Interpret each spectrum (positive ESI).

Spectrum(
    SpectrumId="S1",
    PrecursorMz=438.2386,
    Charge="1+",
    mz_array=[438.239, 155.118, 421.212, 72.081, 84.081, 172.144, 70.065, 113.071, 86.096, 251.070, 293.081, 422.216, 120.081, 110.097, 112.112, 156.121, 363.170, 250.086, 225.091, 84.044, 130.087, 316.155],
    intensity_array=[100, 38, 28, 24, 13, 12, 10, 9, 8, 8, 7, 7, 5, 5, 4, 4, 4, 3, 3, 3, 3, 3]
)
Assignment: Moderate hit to Lunarine, O=C1CCC23C=CC(O)=NCCCCNCCCN=C(O)C=Cc4ccc(c2c4)OC3C1; C25H31N3O4 as [M+H]+. The formula is firmer than the structure. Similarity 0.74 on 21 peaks. It comes off at 156 s.
Annotated peaks: 70.065: C4H8N+; 72.081: C4H10N+; 84.081: C5H10N+; 110.097: C7H12N+; 112.112: C7H14N+; 113.071: C5H9N2O+; 155.118: C8H15N2O+; 172.144: C8H18N3O+; 225.091: C15H13O2+; 251.070: C16H11O3+ (C9H21N3O lost); 293.081: C18H13O4+ (C7H19N3 lost); 363.170: C22H23N2O3+ (C3H9NO lost); 421.212: C25H29N2O4+ (NH3 lost); 438.239: C25H32N3O4+ (precursor)

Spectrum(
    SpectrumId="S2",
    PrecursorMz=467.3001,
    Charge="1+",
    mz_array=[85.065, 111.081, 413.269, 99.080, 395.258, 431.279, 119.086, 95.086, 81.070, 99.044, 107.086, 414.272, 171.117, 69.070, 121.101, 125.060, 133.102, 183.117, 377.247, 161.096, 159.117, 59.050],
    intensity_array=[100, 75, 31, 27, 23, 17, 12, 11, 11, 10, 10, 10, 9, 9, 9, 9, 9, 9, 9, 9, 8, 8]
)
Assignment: Composition C26H43O7+; not identified further. (p = 0.96). It comes off at 217 s.
Annotated peaks: 59.050: C3H7O+; 69.070: C5H9+; 81.070: C6H9+; 85.065: C5H9O+; 95.086: C7H11+; 99.044: C5H7O2+; 99.080: C6H11O+; 107.086: C8H11+; 111.081: C7H11O+; 119.086: C9H11+; 121.101: C9H13+; 125.060: C7H9O2+; 133.102: C10H13+; 159.117: C12H15+; 161.096: C11H13O+; 171.117: C13H15+; 183.117: C14H15+; 377.247: C26H33O2+ (H10O5 lost); 395.258: C26H35O3+ (H8O4 lost); 413.269: C26H37O4+ (3 H2O lost); 431.279: C26H39O5+ (2 H2O lost)

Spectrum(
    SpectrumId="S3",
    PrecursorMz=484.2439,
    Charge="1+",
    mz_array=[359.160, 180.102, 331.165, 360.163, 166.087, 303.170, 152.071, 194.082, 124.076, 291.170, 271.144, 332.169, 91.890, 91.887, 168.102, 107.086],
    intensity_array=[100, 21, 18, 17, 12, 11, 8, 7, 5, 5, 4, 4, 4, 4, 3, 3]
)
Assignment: Ion C26H34N3O6+, likely [M+H]+ of C26H33N3O6; structure open. (p = 0.93). It comes off at 224 s.
Annotated peaks: 124.076: C7H10NO+; 152.071: C8H10NO2+; 166.087: C9H12NO2+; 180.102: C10H14NO2+; 194.082: C10H12NO3+; 271.144: C16H19N2O2+; 291.170: C16H23N2O3+ (C10H11NO3 lost); 303.170: C17H23N2O3+ (C9H11NO3 lost); 331.165: C18H23N2O4+ (C8H11NO2 lost); 359.160: C19H23N2O5+ (C7H11NO lost)

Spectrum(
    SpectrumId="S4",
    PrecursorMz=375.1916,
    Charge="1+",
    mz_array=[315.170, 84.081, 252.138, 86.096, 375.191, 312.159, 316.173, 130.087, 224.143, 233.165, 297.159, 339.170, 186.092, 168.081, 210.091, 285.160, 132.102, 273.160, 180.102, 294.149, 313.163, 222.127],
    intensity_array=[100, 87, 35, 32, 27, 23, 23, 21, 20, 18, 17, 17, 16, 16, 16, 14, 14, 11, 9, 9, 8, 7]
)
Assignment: Ion C20H27N2O5+, likely [M+H]+ of C20H26N2O5; structure open. (p = 0.93). It comes off at 158 s.
Annotated peaks: 84.081: C5H10N+; 86.096: C5H12N+; 130.087: C6H12NO2+; 132.102: C6H14NO2+; 168.081: C12H10N+; 180.102: C10H14NO2+ (C10H13NO3 lost); 186.092: C12H12NO+ (C8H15NO4 lost); 210.091: C14H12NO+ (C6H15NO4 lost); 222.127: C16H16N+ (C4H11NO5 lost); 224.143: C16H18N+ (C4H9NO5 lost); 233.165: C14H21N2O+ (C6H6O4 lost); 252.138: C17H18NO+ (C3H9NO4 lost); 273.160: C16H21N2O2+ (C4H6O3 lost); 285.160: C17H21N2O2+ (C3H6O3 lost); 294.149: C19H20NO2+ (CH7NO3 lost); 297.159: C18H21N2O2+ (C2H6O3 lost); 312.159: C19H22NO3+ (CH5NO2 lost); 315.170: C18H23N2O3+ (C2H4O2 lost); 339.170: C20H23N2O3+ (2 H2O lost); 375.191: C20H27N2O5+ (precursor)

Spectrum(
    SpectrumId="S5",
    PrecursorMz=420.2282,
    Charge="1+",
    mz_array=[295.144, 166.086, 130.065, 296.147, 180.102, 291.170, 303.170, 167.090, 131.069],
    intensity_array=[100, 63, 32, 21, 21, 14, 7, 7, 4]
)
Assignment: Tentative composition C25H30N3O3+. (p = 0.61). It comes off at 251 s.
Annotated peaks: 130.065: C9H8N+; 166.086: C9H12NO2+; 180.102: C10H14NO2+; 291.170: C16H23N2O3+ (C9H7N lost); 295.144: C18H19N2O2+ (C7H11NO lost); 303.170: C17H23N2O3+ (C8H7N lost)

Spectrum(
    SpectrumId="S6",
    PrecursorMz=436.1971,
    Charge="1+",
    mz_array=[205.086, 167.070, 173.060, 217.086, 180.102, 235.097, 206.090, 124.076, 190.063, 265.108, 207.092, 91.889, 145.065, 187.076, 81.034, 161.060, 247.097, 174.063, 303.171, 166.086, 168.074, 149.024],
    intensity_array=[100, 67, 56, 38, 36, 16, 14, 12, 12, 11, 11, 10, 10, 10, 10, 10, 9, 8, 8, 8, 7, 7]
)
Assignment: Composition C22H30NO8+; not identified further. (p = 1.00). It comes off at 215 s.
Annotated peaks: 81.034: C5H5O+; 145.065: C10H9O+; 149.024: C8H5O3+; 161.060: C10H9O2+; 166.086: C9H12NO2+; 167.070: C9H11O3+; 173.060: C11H9O2+; 180.102: C10H14NO2+; 187.076: C12H11O2+; 190.063: C11H10O3+•; 205.086: C12H13O3+; 217.086: C13H13O3+; 235.097: C13H15O4+; 247.097: C14H15O4+ (C8H15NO4 lost); 265.108: C14H17O5+ (C8H13NO3 lost)

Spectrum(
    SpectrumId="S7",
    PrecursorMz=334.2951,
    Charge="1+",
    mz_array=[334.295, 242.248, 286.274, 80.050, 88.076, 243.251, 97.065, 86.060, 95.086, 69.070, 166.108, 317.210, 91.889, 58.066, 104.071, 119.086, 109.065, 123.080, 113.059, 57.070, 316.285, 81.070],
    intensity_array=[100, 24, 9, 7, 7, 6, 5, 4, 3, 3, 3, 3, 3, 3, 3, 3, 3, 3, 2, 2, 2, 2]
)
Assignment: Composition C18H40NO4+; not identified further. (p = 0.96). It comes off at 256 s.
Annotated peaks: 57.070: C4H9+; 58.066: C3H8N+; 69.070: C5H9+; 80.050: C5H6N+; 81.070: C6H9+; 86.060: C4H8NO+; 88.076: C4H10NO+; 95.086: C7H11+; 97.065: C6H9O+; 104.071: C4H10NO2+; 109.065: C7H9O+; 113.059: C6H9O2+; 119.086: C9H11+; 123.080: C8H11O+; 166.108: C6H16NO4+ (C12H24 lost); 242.248: C15H32NO+ (C3H8O3 lost); 286.274: C17H36NO2+ (CH4O2 lost); 316.285: C18H38NO3+ (H2O lost); 334.295: C18H40NO4+ (precursor)

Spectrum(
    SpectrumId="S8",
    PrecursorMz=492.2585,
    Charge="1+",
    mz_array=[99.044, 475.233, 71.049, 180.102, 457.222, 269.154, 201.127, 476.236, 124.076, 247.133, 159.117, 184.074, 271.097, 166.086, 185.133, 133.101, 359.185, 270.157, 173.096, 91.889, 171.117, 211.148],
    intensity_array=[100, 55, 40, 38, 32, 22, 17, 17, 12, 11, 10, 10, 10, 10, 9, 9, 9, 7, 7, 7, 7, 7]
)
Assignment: Composition C26H38NO8+; not identified further. (p = 0.93). It comes off at 205 s.
Annotated peaks: 71.049: C4H7O+; 99.044: C5H7O2+; 133.101: C10H13+; 159.117: C12H15+; 166.086: C9H12NO2+; 171.117: C13H15+; 173.096: C12H13O+; 180.102: C10H14NO2+; 185.133: C14H17+; 201.127: C14H17O+; 211.148: C16H19+; 247.133: C15H19O3+; 269.154: C18H21O2+; 271.097: C16H15O4+; 359.185: C21H27O5+ (C5H11NO3 lost); 457.222: C26H33O7+ (H2O + NH3 lost); 475.233: C26H35O8+ (NH3 lost)

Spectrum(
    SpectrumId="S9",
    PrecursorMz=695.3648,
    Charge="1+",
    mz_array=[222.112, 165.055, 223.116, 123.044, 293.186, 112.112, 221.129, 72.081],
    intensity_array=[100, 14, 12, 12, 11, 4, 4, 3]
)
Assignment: Composition C37H51N4O9+; not identified further. Class: Phenols. (p = 0.99). It comes off at 163 s.
Annotated peaks: 112.112: C7H14N+; 123.044: C7H7O2+; 165.055: C9H9O3+; 222.112: C12H16NO3+; 293.186: C16H25N2O3+

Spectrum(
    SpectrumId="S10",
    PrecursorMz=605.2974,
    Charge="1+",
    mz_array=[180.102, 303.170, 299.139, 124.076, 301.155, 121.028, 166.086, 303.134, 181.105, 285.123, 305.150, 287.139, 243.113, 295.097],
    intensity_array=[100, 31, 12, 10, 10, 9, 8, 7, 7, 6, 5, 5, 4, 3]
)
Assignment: Composition C33H41N4O7+; not identified further. Class: Tetrapyrroles and derivatives. (p = 0.90). It comes off at 226 s.
Annotated peaks: 121.028: C7H5O2+; 124.076: C7H10NO+; 166.086: C9H12NO2+; 180.102: C10H14NO2+; 285.123: C16H17N2O3+; 287.139: C16H19N2O3+; 299.139: C17H19N2O3+; 301.155: C17H21N2O3+; 303.134: C16H19N2O4+; 303.170: C17H23N2O3+; 305.150: C16H21N2O4+

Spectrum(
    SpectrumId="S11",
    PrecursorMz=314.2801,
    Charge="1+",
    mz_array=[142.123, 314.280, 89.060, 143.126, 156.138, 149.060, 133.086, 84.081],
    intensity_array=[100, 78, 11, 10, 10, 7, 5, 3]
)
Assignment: Ion C17H36N3O2+, likely [M+H]+ of C17H35N3O2; structure open. (p = 0.87). It comes off at 167 s.
Annotated peaks: 142.123: C8H16NO+ (C9H20N2O lost); 149.060: C9H9O2+ (C8H27N3 lost); 156.138: C9H18NO+ (C8H18N2O lost); 314.280: C17H36N3O2+ (precursor)

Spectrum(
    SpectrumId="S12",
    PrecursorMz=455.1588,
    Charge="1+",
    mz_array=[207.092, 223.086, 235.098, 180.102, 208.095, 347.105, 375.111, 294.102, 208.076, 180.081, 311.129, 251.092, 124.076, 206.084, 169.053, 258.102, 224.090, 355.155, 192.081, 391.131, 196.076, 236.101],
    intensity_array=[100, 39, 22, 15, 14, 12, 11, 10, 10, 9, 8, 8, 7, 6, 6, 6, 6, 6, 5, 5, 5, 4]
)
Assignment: Ion C22H24ClN6O3+, likely [M+H]+ of C22H23ClN6O3; structure open. (p = 0.94). It comes off at 194 s.
Annotated peaks: 124.076: C7H10NO+; 169.053: C8H10ClN2+; 180.081: C13H10N+; 192.081: C14H10N+; 196.076: C13H10NO+; 207.092: C14H11N2+; 208.076: C14H10NO+; 223.086: C14H11N2O+; 235.098: C14H11N4+; 251.092: C14H11N4O+; 258.102: C17H12N3+ (C5H12ClN3O3 lost); 311.129: C20H15N4+ (C2H9ClN2O3 lost); 347.105: C20H16ClN4+ (C2H8N2O3 lost); 355.155: C22H19N4O+ (H5ClN2O2 lost); 375.111: C20H16ClN6+ (C2H8O3 lost)

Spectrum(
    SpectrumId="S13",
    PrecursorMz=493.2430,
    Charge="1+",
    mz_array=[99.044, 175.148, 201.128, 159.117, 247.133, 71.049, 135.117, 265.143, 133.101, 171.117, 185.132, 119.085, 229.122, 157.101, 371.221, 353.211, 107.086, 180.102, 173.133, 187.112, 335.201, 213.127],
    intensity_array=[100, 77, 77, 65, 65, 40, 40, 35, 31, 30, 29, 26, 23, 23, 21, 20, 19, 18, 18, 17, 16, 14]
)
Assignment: Tentative composition C26H37O9+. (p = 0.82). It comes off at 197 s.
Annotated peaks: 71.049: C4H7O+; 99.044: C5H7O2+; 107.086: C8H11+; 119.085: C9H11+; 133.101: C10H13+; 135.117: C10H15+; 157.101: C12H13+; 159.117: C12H15+; 171.117: C13H15+; 173.133: C13H17+; 175.148: C13H19+; 185.132: C14H17+; 187.112: C13H15O+; 201.128: C14H17O+; 213.127: C15H17O+; 229.122: C15H17O2+; 247.133: C15H19O3+; 265.143: C15H21O4+; 335.201: C23H27O2+ (C3H10O7 lost); 353.211: C23H29O3+ (C3H8O6 lost); 371.221: C23H31O4+ (C3H6O5 lost)

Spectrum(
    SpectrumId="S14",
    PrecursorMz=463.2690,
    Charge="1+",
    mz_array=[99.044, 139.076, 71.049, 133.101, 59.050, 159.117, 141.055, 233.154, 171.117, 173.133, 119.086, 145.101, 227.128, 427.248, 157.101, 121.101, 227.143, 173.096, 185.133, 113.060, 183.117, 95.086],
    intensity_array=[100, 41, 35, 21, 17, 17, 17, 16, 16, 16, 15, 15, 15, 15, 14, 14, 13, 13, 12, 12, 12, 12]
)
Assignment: Composition C26H39O7+; not identified further. (p = 1.00). It comes off at 217 s.
Annotated peaks: 59.050: C3H7O+; 71.049: C4H7O+; 95.086: C7H11+; 99.044: C5H7O2+; 113.060: C6H9O2+; 119.086: C9H11+; 121.101: C9H13+; 133.101: C10H13+; 139.076: C8H11O2+; 141.055: C7H9O3+; 145.101: C11H13+; 157.101: C12H13+; 159.117: C12H15+; 171.117: C13H15+; 173.096: C12H13O+; 173.133: C13H17+; 183.117: C14H15+; 185.133: C14H17+; 227.128: C12H19O4+; 227.143: C16H19O+; 233.154: C15H21O2+; 427.248: C26H35O5+ (2 H2O lost)

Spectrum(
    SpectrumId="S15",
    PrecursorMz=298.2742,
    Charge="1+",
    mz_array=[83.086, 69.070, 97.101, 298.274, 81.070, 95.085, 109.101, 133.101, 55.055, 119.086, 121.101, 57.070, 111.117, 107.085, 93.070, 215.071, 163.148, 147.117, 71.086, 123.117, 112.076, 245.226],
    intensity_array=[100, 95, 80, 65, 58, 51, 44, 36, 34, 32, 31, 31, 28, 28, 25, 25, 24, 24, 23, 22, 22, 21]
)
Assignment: Composition C18H36NO2+; not identified further. (p = 1.00). It comes off at 245 s.
Annotated peaks: 55.055: C4H7+; 57.070: C4H9+; 69.070: C5H9+; 71.086: C5H11+; 81.070: C6H9+; 83.086: C6H11+; 93.070: C7H9+; 95.085: C7H11+; 97.101: C7H13+; 107.085: C8H11+ (C10H25NO2 lost); 109.101: C8H13+ (C10H23NO2 lost); 111.117: C8H15+ (C10H21NO2 lost); 112.076: C6H10NO+ (C12H26O lost); 119.086: C9H11+ (C9H25NO2 lost); 121.101: C9H13+ (C9H23NO2 lost); 123.117: C9H15+ (C9H21NO2 lost); 133.101: C10H13+ (C8H23NO2 lost); 147.117: C11H15+ (C7H21NO2 lost); 163.148: C12H19+ (C6H17NO2 lost); 245.226: C18H29+ (2 H2O + NH3 lost); 298.274: C18H36NO2+ (precursor)

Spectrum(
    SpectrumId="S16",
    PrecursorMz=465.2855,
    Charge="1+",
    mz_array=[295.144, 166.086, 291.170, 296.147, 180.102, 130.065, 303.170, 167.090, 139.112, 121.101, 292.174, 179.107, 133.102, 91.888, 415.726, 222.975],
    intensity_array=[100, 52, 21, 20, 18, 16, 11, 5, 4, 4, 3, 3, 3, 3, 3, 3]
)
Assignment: No confident match or formula. It comes off at 253 s.

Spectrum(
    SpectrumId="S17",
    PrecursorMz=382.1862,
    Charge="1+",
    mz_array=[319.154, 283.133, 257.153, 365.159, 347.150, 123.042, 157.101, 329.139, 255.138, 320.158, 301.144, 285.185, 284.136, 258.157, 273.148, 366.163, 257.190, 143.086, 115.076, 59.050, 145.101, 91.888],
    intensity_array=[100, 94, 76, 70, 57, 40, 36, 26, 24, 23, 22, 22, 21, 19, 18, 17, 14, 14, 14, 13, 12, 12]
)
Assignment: Ion C19H28NO7+, likely [M+NH4]+ of C19H24O7; structure open. (p = 0.97). It comes off at 209 s.
Annotated peaks: 59.050: C3H7O+; 115.076: C6H11O2+; 143.086: C11H11+; 145.101: C11H13+; 157.101: C12H13+; 255.138: C17H19O2+ (C2H9NO5 lost); 257.153: C17H21O2+ (C2H7NO5 lost); 257.190: C18H25O+ (CH3NO6 lost); 273.148: C17H21O3+ (C2H7NO4 lost); 283.133: C18H19O3+ (CH9NO4 lost); 301.144: C18H21O4+ (CH7NO3 lost); 319.154: C18H23O5+ (CH5NO2 lost); 329.139: C19H21O5+ (2 H2O + NH3 lost); 347.150: C19H23O6+ (H2O + NH3 lost); 365.159: C19H25O7+ (NH3 lost)

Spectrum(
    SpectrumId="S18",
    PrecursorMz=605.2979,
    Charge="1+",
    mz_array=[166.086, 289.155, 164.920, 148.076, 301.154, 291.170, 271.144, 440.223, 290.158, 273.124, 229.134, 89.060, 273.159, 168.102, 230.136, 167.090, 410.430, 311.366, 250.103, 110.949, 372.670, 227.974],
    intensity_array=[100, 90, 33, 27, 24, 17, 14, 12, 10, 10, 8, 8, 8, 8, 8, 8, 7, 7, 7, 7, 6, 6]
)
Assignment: Composition C33H41N4O7+; not identified further. (p = 0.92). It comes off at 250 s.
Annotated peaks: 148.076: C9H10NO+; 166.086: C9H12NO2+; 168.102: C9H14NO2+; 229.134: C14H17N2O+; 250.103: C8H16N3O6+; 271.144: C16H19N2O2+; 273.124: C15H17N2O3+; 273.159: C16H21N2O2+; 289.155: C16H21N2O3+; 291.170: C16H23N2O3+; 301.154: C17H21N2O3+; 440.223: C29H30NO3+ (C4H11N3O4 lost)

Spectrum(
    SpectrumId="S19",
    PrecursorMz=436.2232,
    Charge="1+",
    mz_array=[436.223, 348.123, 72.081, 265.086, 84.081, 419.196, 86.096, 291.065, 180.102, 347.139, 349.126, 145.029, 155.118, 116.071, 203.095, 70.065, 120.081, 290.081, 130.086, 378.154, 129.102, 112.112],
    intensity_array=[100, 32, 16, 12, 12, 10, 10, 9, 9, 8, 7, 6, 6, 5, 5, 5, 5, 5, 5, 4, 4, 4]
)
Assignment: Ion C25H30N3O4+, likely [M+H]+ of C25H29N3O4; structure open. (p = 0.85). It comes off at 165 s.
Ranked candidates for C25H29N3O4 [M+H]+: Cadabicine, O=C1C=Cc2ccc(O)c(c2)Oc2ccc(cc2)C=CC(=O)NCCCNCCCCN1: 0.22; O=C1C=Cc2ccc(cc2)Oc2cc(ccc2O)C=CC(=O)NCCCNCCCCN1 (in silico): 0.06; something else: 0.72
Annotated peaks: 70.065: C4H8N+; 72.081: C4H10N+; 84.081: C5H10N+; 86.096: C5H12N+; 112.112: C7H14N+; 116.071: C5H10NO2+; 120.081: C8H10N+; 129.102: C6H13N2O+; 130.086: C6H12NO2+; 145.029: C9H5O2+; 155.118: C8H15N2O+; 180.102: C10H14NO2+; 203.095: C12H13NO2+•; 265.086: C17H13O3+ (C8H17N3O lost); 290.081: C18H12NO3+ (C7H18N2O lost); 291.065: C18H11O4+ (C7H19N3 lost); 347.139: C21H19N2O3+ (C4H11NO lost); 348.123: C21H18NO4+ (C4H12N2 lost); 419.196: C25H27N2O4+ (NH3 lost); 436.223: C25H30N3O4+ (precursor)

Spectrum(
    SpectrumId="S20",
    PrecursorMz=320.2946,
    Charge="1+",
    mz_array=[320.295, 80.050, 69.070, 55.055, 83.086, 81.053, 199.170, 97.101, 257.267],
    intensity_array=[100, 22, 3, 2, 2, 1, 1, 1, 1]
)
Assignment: Ion C21H38NO+, likely [M]+ of C21H38NO; structure open. (p = 0.85). It comes off at 254 s.
Ranked candidates for C21H38NO [M]+: 16-pyridin-1-ium-1-ylhexadecan-1-ol, OCCCCCCCCCCCCCCCC[n+]1ccccc1: 0.16; something else: 0.84
Annotated peaks: 55.055: C4H7+; 69.070: C5H9+; 80.050: C5H6N+; 83.086: C6H11+; 320.295: C21H38NO+ (precursor)
